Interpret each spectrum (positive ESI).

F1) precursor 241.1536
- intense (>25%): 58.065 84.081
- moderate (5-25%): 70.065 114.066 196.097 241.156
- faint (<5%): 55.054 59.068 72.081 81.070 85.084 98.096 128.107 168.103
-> Ion formula C12H21N2O3+; adduct and structure open. Likely class: Carboxylic acids and derivatives. Confidence 1.00. Eluted at 66 s.
Possible structures (probability): 0.30 N,N-dimethyl-prolyl-proline, C[N+]1(C)CCCC1C(=O)N1CCCC1C(=O)O as [M]+; 0.03 CN(C)CCC=CC(=O)N1CCCC1C(=O)O as [M+H]+ (in silico); 0.67 something else
Fragment ions: 241.156 precursor; 196.097 C10H14NO3+ loss of C2H7N; 84.081 C5H10N+; 81.070 C6H9+; 72.081 C4H10N+; 70.065 C4H8N+; 58.065 C3H8N+

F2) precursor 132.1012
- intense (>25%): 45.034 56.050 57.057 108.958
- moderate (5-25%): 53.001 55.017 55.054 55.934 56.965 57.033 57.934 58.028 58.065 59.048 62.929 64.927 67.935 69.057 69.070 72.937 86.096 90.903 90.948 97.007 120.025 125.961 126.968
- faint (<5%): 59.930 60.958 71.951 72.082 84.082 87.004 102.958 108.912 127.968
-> C6H14NO2+; most likely C6H13NO2 as [M+H]+. No structure assigned. Confidence 0.95. Eluted at 72 s.
Possible structures for C6H13NO2 [M+H]+ (probability): 0.25 Isoleucine, CCC(C)C(N)C(=O)O; 0.75 something else
Fragment ions: 86.096 C5H12N+ loss of CH2O2; 84.082 C5H10N+ loss of CH4O2; 69.070 C5H9+ loss of CH5NO2; 59.048 C3H7O+ loss of C3H7NO; 58.065 C3H8N+ loss of C3H6O2; 58.028 C2H4NO+ loss of C4H10O; 57.033 C3H5O+ loss of C3H9NO; 56.050 C3H6N+ loss of C3H8O2; 55.054 C4H7+ loss of C2H7NO2; 55.017 C3H3O+ loss of C3H11NO; 53.001 C3HO+ loss of C3H13NO; 45.034 C2H5O+ loss of C4H9NO

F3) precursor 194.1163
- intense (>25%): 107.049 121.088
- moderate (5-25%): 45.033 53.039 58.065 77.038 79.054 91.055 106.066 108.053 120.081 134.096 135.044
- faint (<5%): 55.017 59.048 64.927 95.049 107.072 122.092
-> Ion formula C11H16NO2+; adduct and structure open. Confidence 0.99. Eluted at 123 s.
Fragment ions: 135.044 C8H7O2+ loss of C3H9N; 134.096 C9H12N+ loss of C2H4O2; 121.088 C8H11N+•; 120.081 C8H10N+ loss of C3H6O2; 107.049 C7H7O+ loss of C4H9NO; 106.066 C7H8N+ loss of C4H8O2; 95.049 C6H7O+ loss of C5H9NO; 91.055 C7H7+; 79.054 C6H7+; 77.038 C6H5+; 58.065 C3H8N+; 53.039 C4H5+; 45.033 C2H5O+

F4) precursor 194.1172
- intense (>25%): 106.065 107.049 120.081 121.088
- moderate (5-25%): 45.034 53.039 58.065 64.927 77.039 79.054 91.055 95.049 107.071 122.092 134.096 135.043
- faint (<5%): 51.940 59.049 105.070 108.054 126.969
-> Ion formula C11H16NO2+; adduct and structure open. Confidence 0.99. Eluted at 126 s.
Fragment ions: 134.096 C9H12N+ loss of C2H4O2; 121.088 C8H11N+•; 120.081 C8H10N+ loss of C3H6O2; 107.049 C7H7O+ loss of C4H9NO; 106.065 C7H8N+ loss of C4H8O2; 95.049 C6H7O+ loss of C5H9NO; 91.055 C7H7+; 79.054 C6H7+; 77.039 C6H5+; 59.049 C3H7O+; 58.065 C3H8N+; 53.039 C4H5+; 45.034 C2H5O+

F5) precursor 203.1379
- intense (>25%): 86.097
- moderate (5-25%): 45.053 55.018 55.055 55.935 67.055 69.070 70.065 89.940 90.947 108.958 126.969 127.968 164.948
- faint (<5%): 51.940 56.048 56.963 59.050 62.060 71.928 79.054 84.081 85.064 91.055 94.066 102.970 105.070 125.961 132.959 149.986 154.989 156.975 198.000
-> Ion formula C9H19N2O3+; adduct and structure open. Likely class: Carboxylic acids and derivatives. Confidence 0.94. Eluted at 158 s.
Possible structures for C9H18N2O3 [M+H]+ (probability): 0.10 Leu-ala, CC(C)CC(N)C(=O)NC(C)C(=O)O; 0.05 Ala-Ile, CCC(C)C(NC(=O)C(C)N)C(=O)O; 0.85 something else
Fragment ions: 94.066 C6H8N+; 86.097 C5H12N+; 70.065 C4H8N+; 69.070 C5H9+; 67.055 C5H7+; 59.050 C3H7O+; 55.055 C4H7+; 55.018 C3H3O+

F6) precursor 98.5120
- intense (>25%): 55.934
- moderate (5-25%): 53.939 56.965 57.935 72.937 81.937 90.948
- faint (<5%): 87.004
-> Not annotated. Eluted at 193 s.

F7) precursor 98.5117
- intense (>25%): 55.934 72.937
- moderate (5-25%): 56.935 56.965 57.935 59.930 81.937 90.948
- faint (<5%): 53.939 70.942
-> Not annotated. Eluted at 222 s.

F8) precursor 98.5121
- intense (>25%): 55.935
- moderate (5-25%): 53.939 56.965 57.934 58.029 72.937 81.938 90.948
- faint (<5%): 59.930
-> Unassigned. Eluted at 244 s.

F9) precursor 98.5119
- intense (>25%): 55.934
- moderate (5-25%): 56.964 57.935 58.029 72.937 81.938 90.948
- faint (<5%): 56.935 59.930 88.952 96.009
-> No confident match or formula. Eluted at 249 s.

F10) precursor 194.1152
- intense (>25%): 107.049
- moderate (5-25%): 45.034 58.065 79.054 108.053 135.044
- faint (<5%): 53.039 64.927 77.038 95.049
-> Ion formula C11H16NO2+; adduct and structure open. Confidence 1.00. Eluted at 252 s.
Possible structures for C11H16NO2 [M]+ (probability): 0.24 (4-carboxyphenyl)methyl-trimethylazanium, C[N+](C)(C)Cc1ccc(C(=O)O)cc1; 0.05 C[N+](C)(C)CC(=O)c1ccc(O)cc1 (in silico); 0.71 something else
Fragment ions: 135.044 C8H7O2+ loss of C3H9N; 107.049 C7H7O+ loss of C4H9NO; 79.054 C6H7+; 77.038 C6H5+; 58.065 C3H8N+; 45.034 C2H5O+

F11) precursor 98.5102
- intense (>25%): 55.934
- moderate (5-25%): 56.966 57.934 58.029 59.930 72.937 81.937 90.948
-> No annotation. Eluted at 274 s.

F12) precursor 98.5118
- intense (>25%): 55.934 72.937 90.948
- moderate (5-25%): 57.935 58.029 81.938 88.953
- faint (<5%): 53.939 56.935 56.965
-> Unknown. Eluted at 279 s.

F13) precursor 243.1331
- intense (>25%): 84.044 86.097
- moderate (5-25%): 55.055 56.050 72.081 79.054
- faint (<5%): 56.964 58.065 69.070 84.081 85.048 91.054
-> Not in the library, but it fragments like Pro-ile (CCC(C)C(NC(=O)C1CCCN1)C(=O)O) offset by +13.9793 = +O -H2. That gives C11H18N2O4 ([M+H]+). Suggests CH2 oxidized to a carbonyl. The link is tentative. Eluted at 328 s.
Fragment ions: 91.054 C7H7+; 86.097 C5H12N+; 84.081 C5H10N+; 84.044 C4H6NO+; 72.081 C4H10N+; 69.070 C5H9+; 55.055 C4H7+

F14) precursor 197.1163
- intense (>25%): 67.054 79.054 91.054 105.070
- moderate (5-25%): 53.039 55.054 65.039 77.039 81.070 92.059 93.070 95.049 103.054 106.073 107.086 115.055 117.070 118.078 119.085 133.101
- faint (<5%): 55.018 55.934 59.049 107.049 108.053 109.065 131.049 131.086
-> C11H17O3+; most likely C11H16O3 as [M+H]+. No structure assigned. Confidence 0.96. Eluted at 376 s.
Possible structures for C11H16O3 [M+H]+ (probability): 0.15 Loliolide, CC1(C)CC(O)CC2(C)OC(=O)C=C12; 0.85 something else
Fragment ions: 133.101 C10H13+ loss of CH2O2 + H2O; 119.085 C9H11+ loss of C2H6O3; 117.070 C9H9+ loss of C2H8O3; 115.055 C9H7+ loss of C2H10O3; 109.065 C7H9O+ loss of C4H8O2; 107.086 C8H11+ loss of C3H6O3; 107.049 C7H7O+ loss of C4H10O2; 105.070 C8H9+ loss of C3H8O3; 103.054 C8H7+ loss of C3H10O3; 95.049 C6H7O+; 93.070 C7H9+; 91.054 C7H7+; 81.070 C6H9+; 79.054 C6H7+; 77.039 C6H5+; 67.054 C5H7+; 65.039 C5H5+; 59.049 C3H7O+; 55.054 C4H7+; 53.039 C4H5+

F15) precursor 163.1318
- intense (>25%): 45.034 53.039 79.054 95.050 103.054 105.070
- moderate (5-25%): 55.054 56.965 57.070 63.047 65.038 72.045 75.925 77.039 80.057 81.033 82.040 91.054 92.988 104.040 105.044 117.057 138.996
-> C8H19O3+; most likely C8H18O3 as [M+H]+. No structure assigned. Likely class: Organooxygen compounds. Confidence 0.95. Eluted at 384 s.
Fragment ions: 79.054 C6H7+ loss of C2H12O3; 65.038 C5H5+ loss of C3H14O3; 57.070 C4H9+; 55.054 C4H7+; 53.039 C4H5+; 45.034 C2H5O+

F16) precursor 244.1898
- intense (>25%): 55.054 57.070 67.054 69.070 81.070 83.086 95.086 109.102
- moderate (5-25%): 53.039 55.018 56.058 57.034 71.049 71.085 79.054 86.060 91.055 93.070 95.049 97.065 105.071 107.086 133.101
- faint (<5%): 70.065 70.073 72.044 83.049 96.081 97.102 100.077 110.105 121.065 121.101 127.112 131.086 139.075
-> Ion formula C13H26NO3+; adduct and structure open. Confidence 1.00. Eluted at 442 s.
Fragment ions: 133.101 C10H13+; 127.112 C8H15O+; 109.102 C8H13+; 107.086 C8H11+; 105.071 C8H9+; 97.102 C7H13+; 97.065 C6H9O+; 96.081 C6H10N+; 95.086 C7H11+; 95.049 C6H7O+; 93.070 C7H9+; 91.055 C7H7+; 86.060 C4H8NO+; 83.086 C6H11+; 81.070 C6H9+; 79.054 C6H7+; 71.085 C5H11+; 71.049 C4H7O+; 70.065 C4H8N+; 69.070 C5H9+; 67.054 C5H7+; 57.070 C4H9+; 57.034 C3H5O+; 55.054 C4H7+; 55.018 C3H3O+; 53.039 C4H5+

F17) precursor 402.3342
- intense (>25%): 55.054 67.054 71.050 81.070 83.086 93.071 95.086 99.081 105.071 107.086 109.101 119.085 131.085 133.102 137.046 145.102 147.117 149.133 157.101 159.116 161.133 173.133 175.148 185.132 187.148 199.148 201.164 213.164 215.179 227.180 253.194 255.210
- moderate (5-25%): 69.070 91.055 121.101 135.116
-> Ion formula C26H44NO2+; adduct and structure open. Confidence 0.93. Eluted at 453 s.
Fragment ions: 255.210 C19H27+; 227.180 C17H23+; 215.179 C16H23+; 213.164 C16H21+; 201.164 C15H21+; 199.148 C15H19+; 187.148 C14H19+; 175.148 C13H19+; 173.133 C13H17+; 161.133 C12H17+; 159.116 C12H15+; 157.101 C12H13+; 149.133 C11H17+; 147.117 C11H15+; 145.102 C11H13+; 133.102 C10H13+; 131.085 C10H11+; 121.101 C9H13+; 119.085 C9H11+; 109.101 C8H13+; 107.086 C8H11+; 105.071 C8H9+; 99.081 C6H11O+; 95.086 C7H11+; 93.071 C7H9+; 91.055 C7H7+; 83.086 C6H11+; 81.070 C6H9+; 71.050 C4H7O+; 69.070 C5H9+; 67.054 C5H7+; 55.054 C4H7+

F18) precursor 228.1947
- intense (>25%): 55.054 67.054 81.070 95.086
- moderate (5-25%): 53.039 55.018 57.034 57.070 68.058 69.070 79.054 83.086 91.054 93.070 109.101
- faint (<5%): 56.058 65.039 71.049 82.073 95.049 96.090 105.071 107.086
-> Ion formula C13H26NO2+; adduct and structure open. Confidence 1.00. Eluted at 476 s.
Fragment ions: 109.101 C8H13+; 105.071 C8H9+; 95.086 C7H11+; 95.049 C6H7O+; 93.070 C7H9+; 91.054 C7H7+; 83.086 C6H11+; 81.070 C6H9+; 79.054 C6H7+; 69.070 C5H9+; 67.054 C5H7+; 65.039 C5H5+; 57.070 C4H9+; 57.034 C3H5O+; 55.054 C4H7+; 55.018 C3H3O+; 53.039 C4H5+

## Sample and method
Source: Scopalina hapalia
Preparation in this study: Lyophilized sponge extracted with CH2Cl2/CH3OH (1:1), nonpolar lipids removed, fractionated by MPLC; UHPLC-HRMS/MS in positive mode on a Bruker instrument.
This injection: material: marine sponge; method: UHPLC-HRMS/MS positive mode; extract: dichloromethane-methanol (1:1) crude extract
Title: Scopalina crude extracts
